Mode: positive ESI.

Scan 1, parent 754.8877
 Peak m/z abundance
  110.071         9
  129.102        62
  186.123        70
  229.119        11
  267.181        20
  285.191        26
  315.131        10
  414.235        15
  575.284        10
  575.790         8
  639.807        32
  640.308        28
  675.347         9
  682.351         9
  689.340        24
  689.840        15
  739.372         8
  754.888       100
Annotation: No confident match or formula. It comes off at 3.4 min.

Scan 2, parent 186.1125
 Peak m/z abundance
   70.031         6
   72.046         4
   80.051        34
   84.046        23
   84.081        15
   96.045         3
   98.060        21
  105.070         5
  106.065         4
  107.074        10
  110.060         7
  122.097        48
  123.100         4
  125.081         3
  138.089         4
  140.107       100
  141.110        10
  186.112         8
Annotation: Ion formula C9H16NO3+; adduct and structure open. Likely class: Carboxylic acids and derivatives. It comes off at 3.4 min.
Fragment ions: 80.051: C5H6N+ (loss of C4H10O3); 84.081: C5H10N+ (loss of C4H6O3); 98.060: C5H8NO+ (loss of C4H8O2); 105.070: C8H9+ (loss of CH7NO3); 106.065: C7H8N+ (loss of C2H8O3); 107.074: C7H9N+•; 110.060: C6H8NO+ (loss of C3H8O2); 122.097: C8H12N+ (loss of CH2O2 + H2O); 140.107: C8H14NO+ (loss of CH2O2); 186.112: C9H16NO3+ (precursor)

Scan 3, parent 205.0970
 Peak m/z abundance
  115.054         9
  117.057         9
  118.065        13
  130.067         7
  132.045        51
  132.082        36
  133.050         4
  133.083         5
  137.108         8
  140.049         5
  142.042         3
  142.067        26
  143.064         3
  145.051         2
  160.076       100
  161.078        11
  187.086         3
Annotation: Ion formula C11H13N2O2+; adduct and structure open. It comes off at 2.9 min.
Fragment ions: 115.054: C9H7+ (loss of C2H6N2O2); 118.065: C8H8N+ (loss of C3H5NO2); 132.045: C8H6NO+ (loss of C3H7NO); 132.082: C9H10N+ (loss of C2H3NO2); 160.076: C10H10NO+ (loss of CH3NO)

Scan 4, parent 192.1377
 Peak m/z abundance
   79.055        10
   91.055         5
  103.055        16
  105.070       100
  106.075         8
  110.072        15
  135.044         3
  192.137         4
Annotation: Ion formula C12H18NO+; adduct and structure open. It comes off at 1.6 min.
Fragment ions: 79.055: C6H7+ (loss of C6H11NO); 91.055: C7H7+ (loss of C5H11NO); 103.055: C8H7+ (loss of C4H11NO); 105.070: C8H9+ (loss of C4H9NO); 192.137: C12H18NO+ (precursor)

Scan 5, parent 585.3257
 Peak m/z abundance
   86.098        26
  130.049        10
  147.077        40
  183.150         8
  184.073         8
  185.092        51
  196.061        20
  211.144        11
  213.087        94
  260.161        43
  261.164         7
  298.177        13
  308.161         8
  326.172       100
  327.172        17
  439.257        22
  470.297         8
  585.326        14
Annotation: Likely formula C26H44N6O9 ([M+H]+, ion C26H45N6O9+). Likely class: Polypeptides. It comes off at 3.2 min.
Fragment ions: 147.077: C5H11N2O3+; 183.150: C10H19N2O+; 184.073: C7H10N3O3+; 185.092: C8H13N2O3+; 196.061: C9H10NO4+; 213.087: C9H13N2O4+; 260.161: C11H22N3O4+; 298.177: C14H24N3O4+; 308.161: C15H22N3O4+; 326.172: C15H24N3O5+; 439.257: C21H35N4O6+ (loss of C5H10N2O3); 585.326: C26H45N6O9+ (precursor)

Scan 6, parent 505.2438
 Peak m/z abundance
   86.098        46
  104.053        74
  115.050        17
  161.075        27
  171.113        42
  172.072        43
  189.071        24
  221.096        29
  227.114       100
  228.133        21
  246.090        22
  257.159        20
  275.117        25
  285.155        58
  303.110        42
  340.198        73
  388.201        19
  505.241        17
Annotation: Likely formula C20H36N6O7S ([M+H]+, ion C20H37N6O7S+). Likely class: Polypeptides. It comes off at 1.9 min.
Fragment ions: 104.053: C4H10NS+; 115.050: C4H7N2O2+; 161.075: C6H13N2OS+; 171.113: C8H15N2O2+; 172.072: C6H10N3O3+; 228.133: C8H16N6O2+•; 340.198: C15H26N5O4+ (loss of C5H11NO3S); 505.241: C20H37N6O7S+ (precursor)

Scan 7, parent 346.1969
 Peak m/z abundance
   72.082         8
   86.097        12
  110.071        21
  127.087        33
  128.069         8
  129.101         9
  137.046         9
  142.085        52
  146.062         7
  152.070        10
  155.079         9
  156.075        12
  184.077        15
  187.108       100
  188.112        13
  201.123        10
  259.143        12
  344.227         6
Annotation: Likely formula C15H27N3O6 ([M+H]+, ion C15H28N3O6+). Likely class: Polypeptides. It comes off at 2.9 min.
Fragment ions: 72.082: C4H10N+; 86.097: C5H12N+; 110.071: C5H8N3+; 127.087: C6H11N2O+; 137.046: C4H9O5+; 184.077: C12H10NO+ (loss of C3H18N2O5); 187.108: C8H15N2O3+ (loss of C7H13NO3); 201.123: C9H17N2O3+ (loss of C6H11NO3)
Candidates for C15H27N3O6 [M+H]+, with the chance of each: 17% Asp-Val-Leu, CC(C)CC(NC(=O)C(NC(=O)C(N)CC(=O)O)C(C)C)C(=O)O; 8% Asp-Val-Ile, CCC(C)C(NC(=O)C(NC(=O)C(N)CC(=O)O)C(C)C)C(=O)O; 75% other

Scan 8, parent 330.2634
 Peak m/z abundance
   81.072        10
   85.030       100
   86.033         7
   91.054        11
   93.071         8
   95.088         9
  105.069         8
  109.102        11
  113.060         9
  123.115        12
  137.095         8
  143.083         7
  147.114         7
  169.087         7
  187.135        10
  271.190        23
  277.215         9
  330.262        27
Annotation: Ion formula C18H36NO4+; adduct and structure open. Likely class: Fatty Acyls. It comes off at 5.6 min.
Fragment ions: 85.030: C4H5O2+; 91.054: C7H7+; 93.071: C7H9+; 105.069: C8H9+; 109.102: C8H13+; 113.060: C6H9O2+; 169.087: C9H13O3+ (loss of C9H23NO); 271.190: C15H27O4+ (loss of C3H9N); 277.215: C18H29O2+ (loss of 2 H2O + NH3); 330.262: C18H36NO4+ (precursor)

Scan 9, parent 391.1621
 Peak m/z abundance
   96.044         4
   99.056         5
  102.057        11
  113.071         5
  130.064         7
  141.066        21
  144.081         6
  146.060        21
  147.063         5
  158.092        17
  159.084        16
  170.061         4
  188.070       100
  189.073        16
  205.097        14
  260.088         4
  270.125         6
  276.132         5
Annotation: Likely formula C18H22N4O6 ([M+H]+, ion C18H23N4O6+). Likely class: Carboxylic acids and derivatives. It comes off at 2.4 min.
Fragment ions: 99.056: C4H7N2O+; 113.071: C5H9N2O+; 141.066: C6H9N2O2+; 144.081: C10H10N+; 146.060: C9H8NO+; 170.061: C11H8NO+; 188.070: C9H8N4O+•; 205.097: C11H13N2O2+ (loss of C7H10N2O4); 260.088: C9H14N3O6+ (loss of C9H9N); 270.125: C15H16N3O2+ (loss of C3H7NO4)
Candidates for C18H22N4O6 [M+H]+, with the chance of each: 30% NCC(=O)NC(CCC(=O)O)C(=O)NC(Cc1c[nH]c2ccccc12)C(=O)O; 5% NC(CCC(=O)O)C(=O)NCC(=O)NC(Cc1c[nH]c2ccccc12)C(=O)O; 65% other

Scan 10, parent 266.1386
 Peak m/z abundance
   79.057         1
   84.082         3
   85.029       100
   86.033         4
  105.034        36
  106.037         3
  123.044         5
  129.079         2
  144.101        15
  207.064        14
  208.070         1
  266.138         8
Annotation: Ion formula C14H20NO4+; adduct and structure open. Likely class: Benzene and substituted derivatives. It comes off at 2.2 min.
Fragment ions: 85.029: C4H5O2+ (loss of C10H15NO2); 105.034: C7H5O+ (loss of C7H15NO3); 123.044: C7H7O2+ (loss of C7H13NO2); 144.101: C7H14NO2+ (loss of C7H6O2); 266.138: C14H20NO4+ (precursor)
Candidates for C14H19NO4 [M+H]+, with the chance of each: 30% Benzoyl-carnitine, C[N+](C)(C)CC(CC(=O)[O-])OC(=O)c1ccccc1; 70% other

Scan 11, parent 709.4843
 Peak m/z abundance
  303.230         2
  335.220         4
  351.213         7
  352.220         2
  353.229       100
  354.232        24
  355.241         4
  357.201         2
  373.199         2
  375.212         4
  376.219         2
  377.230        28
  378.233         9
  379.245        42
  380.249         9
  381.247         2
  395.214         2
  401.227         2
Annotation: No annotation. It comes off at 5.6 min.

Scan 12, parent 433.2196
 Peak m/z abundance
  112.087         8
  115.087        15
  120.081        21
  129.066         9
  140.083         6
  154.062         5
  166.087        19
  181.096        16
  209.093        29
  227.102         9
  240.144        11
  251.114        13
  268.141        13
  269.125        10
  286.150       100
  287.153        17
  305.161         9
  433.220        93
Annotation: Likely formula C20H28N6O5 ([M+H]+, ion C20H29N6O5+). Likely class: Polypeptides. It comes off at 2.8 min.
Fragment ions: 112.087: C5H10N3+; 115.087: C5H11N2O+; 120.081: C8H10N+; 129.066: C5H9N2O2+; 154.062: C6H8N3O2+; 166.087: C9H12NO2+; 209.093: C10H13N2O3+; 251.114: C11H15N4O3+ (loss of C9H14N2O2); 268.141: C11H18N5O3+ (loss of C9H11NO2); 269.125: C11H17N4O4+ (loss of C9H12N2O); 286.150: C11H20N5O4+ (loss of C9H9NO); 305.161: C15H21N4O3+ (loss of C5H8N2O2); 433.220: C20H29N6O5+ (precursor)
Candidates, with the chance of each: 14% N=C(N)NCCCC(NC(=O)C1CCC(=O)N1)C(=O)NC(Cc1ccccc1)C(=O)O as [M+H]+ (in silico); 4% Glu-Arg-Phe, NC(N)=NCCCC(NC(=O)C(N)CCC(=O)O)C(=O)NC(Cc1ccccc1)C(=O)O as [M+H-H2O]+; 82% other

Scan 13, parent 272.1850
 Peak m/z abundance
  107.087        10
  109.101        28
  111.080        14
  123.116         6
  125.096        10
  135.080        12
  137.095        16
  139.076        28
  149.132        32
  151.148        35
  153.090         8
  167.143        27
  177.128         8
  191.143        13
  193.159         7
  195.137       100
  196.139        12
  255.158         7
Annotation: Likely formula C14H22O4 ([M+NH4]+, ion C14H26NO4+). It comes off at 5.5 min.
Fragment ions: 109.101: C8H13+ (loss of C6H13NO4); 111.080: C7H11O+ (loss of C7H15NO3); 125.096: C8H13O+ (loss of C6H13NO3); 135.080: C9H11O+ (loss of C5H15NO3); 139.076: C8H11O2+ (loss of C6H15NO2); 149.132: C11H17+ (loss of C3H9NO4); 151.148: C11H19+ (loss of C3H7NO4); 167.143: C11H19O+ (loss of C3H7NO3); 177.128: C12H17O+ (loss of C2H9NO3); 191.143: C13H19O+ (loss of CH7NO3); 193.159: C13H21O+ (loss of CH5NO3); 195.137: C12H19O2+ (loss of C2H7NO2)

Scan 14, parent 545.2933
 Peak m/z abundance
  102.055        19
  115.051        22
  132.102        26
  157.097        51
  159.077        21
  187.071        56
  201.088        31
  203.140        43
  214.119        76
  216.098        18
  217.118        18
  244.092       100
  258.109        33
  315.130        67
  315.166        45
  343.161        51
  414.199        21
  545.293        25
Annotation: Likely formula C23H40N6O9 ([M+H]+, ion C23H41N6O9+). It comes off at 3.0 min.
Fragment ions: 102.055: C4H8NO2+; 115.051: C4H7N2O2+; 132.102: C6H14NO2+; 157.097: C7H13N2O2+; 159.077: C6H11N2O3+; 187.071: C7H11N2O4+; 203.140: C9H19N2O3+; 214.119: C9H16N3O3+; 216.098: C8H14N3O4+; 217.118: C9H17N2O4+; 258.109: C10H16N3O5+; 315.130: C12H19N4O6+; 343.161: C14H23N4O6+; 414.199: C17H28N5O7+ (loss of C6H13NO2); 545.293: C23H41N6O9+ (precursor)

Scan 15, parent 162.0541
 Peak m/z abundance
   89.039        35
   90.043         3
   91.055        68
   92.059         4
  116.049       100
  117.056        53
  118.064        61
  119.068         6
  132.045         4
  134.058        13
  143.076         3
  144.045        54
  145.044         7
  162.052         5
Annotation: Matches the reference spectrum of Indole-3-carboxylic acid. Formula C9H7NO2, ion [M+H]+, structure O=C(O)c1c[nH]c2ccccc12. Belongs to Organoheterocyclic compounds / Indoles and derivatives. It comes off at 3.6 min.
Fragment ions: 89.039: C7H5+ (loss of C2H3NO2); 91.055: C7H7+ (loss of C2HNO2); 116.049: C8H6N+ (loss of CH2O2); 144.045: C9H6NO+ (loss of H2O)

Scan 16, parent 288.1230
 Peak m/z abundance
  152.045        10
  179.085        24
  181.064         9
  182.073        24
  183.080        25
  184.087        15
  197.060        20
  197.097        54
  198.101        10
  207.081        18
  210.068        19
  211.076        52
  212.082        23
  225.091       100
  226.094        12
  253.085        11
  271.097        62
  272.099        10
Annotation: Ion formula C16H18NO4+; adduct and structure open. It comes off at 1.7 min.
Fragment ions: 181.064: C13H9O+ (loss of C3H9NO3); 182.073: C13H10O+•; 183.080: C13H11O+ (loss of C3H7NO3); 197.060: C13H9O2+ (loss of C3H9NO2); 197.097: C14H13O+ (loss of C2H5NO3); 207.081: C15H11O+ (loss of CH7NO3); 210.068: C14H10O2+•; 211.076: C14H11O2+ (loss of C2H7NO2); 225.091: C15H13O2+ (loss of CH5NO2); 253.085: C16H13O3+ (loss of H2O + NH3); 271.097: C16H15O4+ (loss of NH3)

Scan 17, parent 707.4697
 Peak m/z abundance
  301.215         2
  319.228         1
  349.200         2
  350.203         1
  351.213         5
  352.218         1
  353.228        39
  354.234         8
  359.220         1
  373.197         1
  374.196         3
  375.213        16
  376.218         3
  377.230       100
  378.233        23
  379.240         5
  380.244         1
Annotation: Unknown. It comes off at 5.5 min.

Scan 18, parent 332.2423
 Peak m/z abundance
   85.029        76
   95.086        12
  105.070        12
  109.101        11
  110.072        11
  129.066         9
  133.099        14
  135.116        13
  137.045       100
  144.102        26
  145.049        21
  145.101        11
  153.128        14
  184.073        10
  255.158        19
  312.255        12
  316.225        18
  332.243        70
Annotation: Fragments are those of a acylcarnitine. Mass fits CAR 10:0;O, C17H33NO5, as [M+H]+. The places of the oxygens and of any double bond are not determined. It comes off at 4.7 min.
Fragment ions: 85.029: C4H5O2+; 95.086: C7H11+; 105.070: C8H9+; 109.101: C8H13+; 137.045: C4H9O5+ (loss of C13H25N); 144.102: C7H14NO2+ (loss of C10H20O3); 145.049: C6H9O4+ (loss of C11H25NO); 145.101: C11H13+ (loss of C6H21NO5); 153.128: C10H17O+ (loss of C7H17NO4); 332.243: C17H34NO5+ (precursor)

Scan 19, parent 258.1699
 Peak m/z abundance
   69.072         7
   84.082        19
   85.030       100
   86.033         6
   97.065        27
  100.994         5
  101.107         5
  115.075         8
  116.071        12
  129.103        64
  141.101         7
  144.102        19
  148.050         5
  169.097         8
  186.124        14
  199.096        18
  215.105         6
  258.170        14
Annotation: [M+H]+ of CAR 6:1, C13H23NO4 (rule-based lipid annotation). Double-bond position and branching are not determined. It comes off at 2.7 min.
Fragment ions: 97.065: C6H9O+ (loss of C7H15NO3); 116.071: C5H10NO2+ (loss of C8H14O2); 144.102: C7H14NO2+ (loss of C6H10O2); 199.096: C10H15O4+ (loss of C3H9N); 258.170: C13H24NO4+ (precursor)

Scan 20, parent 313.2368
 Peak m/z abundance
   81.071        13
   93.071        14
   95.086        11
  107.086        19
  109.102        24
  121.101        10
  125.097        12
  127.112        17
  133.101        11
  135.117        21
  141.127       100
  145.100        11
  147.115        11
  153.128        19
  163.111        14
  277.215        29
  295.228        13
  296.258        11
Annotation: Ion formula C18H33O4+; adduct and structure open. It comes off at 5.5 min.
Fragment ions: 81.071: C6H9+; 93.071: C7H9+; 95.086: C7H11+; 107.086: C8H11+; 109.102: C8H13+; 121.101: C9H13+ (loss of C9H20O4); 125.097: C8H13O+ (loss of C10H20O3); 127.112: C8H15O+ (loss of C10H18O3); 133.101: C10H13+ (loss of C8H20O4); 135.117: C10H15+ (loss of C8H18O4); 141.127: C9H17O+ (loss of C9H16O3); 153.128: C10H17O+ (loss of C8H16O3); 295.228: C18H31O3+ (loss of H2O)

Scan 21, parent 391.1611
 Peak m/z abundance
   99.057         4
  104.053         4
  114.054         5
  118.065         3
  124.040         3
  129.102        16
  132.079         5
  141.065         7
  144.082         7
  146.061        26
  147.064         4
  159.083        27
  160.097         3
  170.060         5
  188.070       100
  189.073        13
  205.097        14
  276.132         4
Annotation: Likely formula C18H22N4O6 ([M+H]+, ion C18H23N4O6+). Likely class: Carboxylic acids and derivatives. It comes off at 2.7 min.
Fragment ions: 114.054: C5H8NO2+; 129.102: C6H13N2O+; 144.082: C10H10N+; 146.061: C9H8NO+; 170.060: C11H8NO+; 188.070: C11H10NO2+; 205.097: C11H13N2O2+ (loss of C7H10N2O4)
Candidates for C18H22N4O6 [M+H]+, with the chance of each: 30% NCC(=O)NC(CCC(=O)O)C(=O)NC(Cc1c[nH]c2ccccc12)C(=O)O; 5% NC(CCC(=O)O)C(=O)NCC(=O)NC(Cc1c[nH]c2ccccc12)C(=O)O; 65% other

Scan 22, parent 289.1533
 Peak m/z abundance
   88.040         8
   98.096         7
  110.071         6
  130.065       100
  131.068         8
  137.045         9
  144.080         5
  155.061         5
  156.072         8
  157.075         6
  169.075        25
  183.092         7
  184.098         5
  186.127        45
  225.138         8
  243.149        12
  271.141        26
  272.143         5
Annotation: Likely formula C16H20N2O3 ([M+H]+, ion C16H21N2O3+). Likely class: Carboxylic acids and derivatives. It comes off at 3.9 min.
Fragment ions: 88.040: C3H6NO2+; 98.096: C6H12N+ (loss of C10H9NO3); 130.065: C9H8N+ (loss of C7H13NO3); 155.061: C10H7N2+ (loss of C6H14O3); 183.092: C12H11N2+ (loss of C4H10O3); 184.098: C9H14NO3+ (loss of C7H7N); 243.149: C15H19N2O+ (loss of CH2O2)

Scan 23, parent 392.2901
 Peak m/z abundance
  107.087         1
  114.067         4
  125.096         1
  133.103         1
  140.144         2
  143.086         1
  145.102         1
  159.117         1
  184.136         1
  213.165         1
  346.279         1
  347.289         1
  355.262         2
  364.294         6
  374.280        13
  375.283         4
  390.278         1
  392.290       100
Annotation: Ion formula C22H38N3O3+; adduct and structure open. It comes off at 5.7 min.
Fragment ions: 114.067: C4H8N3O+; 125.096: C8H13O+; 140.144: C9H18N+; 143.086: C11H11+; 145.102: C11H13+; 159.117: C12H15+; 213.165: C16H21+ (loss of C6H17N3O3); 355.262: C22H33N3O+•; 374.280: C22H36N3O2+ (loss of H2O); 392.290: C22H38N3O3+ (precursor)
Candidates for C22H37N3O3 [M+H]+, with the chance of each: 7% CCCCCC1N=C2NC(CCCCCCCO)CC3CCC(=C1C(=O)O)N23 (in silico); 93% other

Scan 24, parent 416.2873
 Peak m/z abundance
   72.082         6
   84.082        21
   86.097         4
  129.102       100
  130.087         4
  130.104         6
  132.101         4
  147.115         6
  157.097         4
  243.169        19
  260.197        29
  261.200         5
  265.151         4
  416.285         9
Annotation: Likely formula C19H37N5O5 ([M+H]+, ion C19H38N5O5+). It comes off at 2.1 min.
Fragment ions: 84.082: C5H10N+; 86.097: C5H12N+; 129.102: C6H13N2O+; 130.087: C6H12NO2+; 132.101: C6H14NO2+; 260.197: C12H26N3O3+ (loss of C7H12N2O2); 416.285: C19H38N5O5+ (precursor)

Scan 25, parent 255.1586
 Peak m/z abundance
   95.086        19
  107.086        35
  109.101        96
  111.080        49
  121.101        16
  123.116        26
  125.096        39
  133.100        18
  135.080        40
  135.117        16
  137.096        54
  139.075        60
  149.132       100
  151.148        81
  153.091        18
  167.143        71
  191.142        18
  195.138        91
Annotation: Ion formula C14H23O4+; adduct and structure open. It comes off at 5.5 min.
Fragment ions: 95.086: C7H11+ (loss of C7H12O4); 107.086: C8H11+ (loss of C6H12O4); 109.101: C8H13+ (loss of C6H10O4); 111.080: C7H11O+ (loss of C7H12O3); 121.101: C9H13+ (loss of C5H10O4); 123.116: C9H15+ (loss of C5H8O4); 125.096: C8H13O+ (loss of C6H10O3); 135.117: C10H15+ (loss of C4H8O4); 137.096: C9H13O+ (loss of C5H10O3); 149.132: C11H17+ (loss of C3H6O4); 151.148: C11H19+ (loss of C3H4O4); 153.091: C9H13O2+ (loss of C5H10O2); 167.143: C11H19O+ (loss of C3H4O3); 195.138: C12H19O2+ (loss of C2H4O2)

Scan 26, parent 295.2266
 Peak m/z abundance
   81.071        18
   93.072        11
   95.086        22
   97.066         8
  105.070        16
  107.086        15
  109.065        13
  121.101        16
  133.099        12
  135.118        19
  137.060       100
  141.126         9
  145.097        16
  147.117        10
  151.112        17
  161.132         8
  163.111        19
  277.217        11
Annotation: Ion formula C18H31O3+; adduct and structure open. It comes off at 5.7 min.
Fragment ions: 81.071: C6H9+; 95.086: C7H11+; 105.070: C8H9+ (loss of C10H22O3); 107.086: C8H11+ (loss of C10H20O3); 109.065: C7H9O+ (loss of C11H22O2); 121.101: C9H13+ (loss of C9H18O3); 135.118: C10H15+ (loss of C8H16O3); 137.060: C8H9O2+ (loss of C10H22O); 147.117: C11H15+ (loss of C7H16O3); 151.112: C10H15O+ (loss of C8H16O2); 161.132: C12H17+ (loss of C6H14O3); 163.111: C11H15O+ (loss of C7H16O2); 277.217: C18H29O2+ (loss of H2O)

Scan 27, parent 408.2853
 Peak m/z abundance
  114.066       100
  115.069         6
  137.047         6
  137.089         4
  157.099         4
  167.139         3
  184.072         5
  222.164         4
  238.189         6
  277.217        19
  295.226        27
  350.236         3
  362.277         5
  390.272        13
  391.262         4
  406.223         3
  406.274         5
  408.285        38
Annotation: Unassigned. It comes off at 5.3 min.

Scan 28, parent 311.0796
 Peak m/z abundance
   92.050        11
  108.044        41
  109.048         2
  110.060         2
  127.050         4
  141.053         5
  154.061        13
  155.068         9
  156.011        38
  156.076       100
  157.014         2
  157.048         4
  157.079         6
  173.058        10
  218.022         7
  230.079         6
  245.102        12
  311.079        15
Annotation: Ion formula C12H15N4O4S+; adduct and structure open. Likely class: Benzene and substituted derivatives. It comes off at 4.3 min.
Fragment ions: 92.050: C6H6N+; 108.044: C6H6NO+; 127.050: C5H7N2O2+ (loss of C7H8N2O2S); 154.061: C6H8N3O2+ (loss of C6H7NO2S); 156.011: C4H4N4OS+•; 156.076: C6H10N3O2+ (loss of C6H5NO2S); 311.079: C12H15N4O4S+ (precursor)

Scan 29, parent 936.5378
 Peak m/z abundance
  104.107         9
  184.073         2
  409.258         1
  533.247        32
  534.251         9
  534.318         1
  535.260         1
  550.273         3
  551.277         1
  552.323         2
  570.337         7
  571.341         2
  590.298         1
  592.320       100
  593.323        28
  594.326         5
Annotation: Unknown. It comes off at 4.5 min.

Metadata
Source given for the study: food metagenome
Instrument: maXis
Extract: ethanol
Material: food and beverage
Method: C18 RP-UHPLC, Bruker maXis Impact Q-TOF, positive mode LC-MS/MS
Study: Global Foodomics dataset 3500
Tags: food
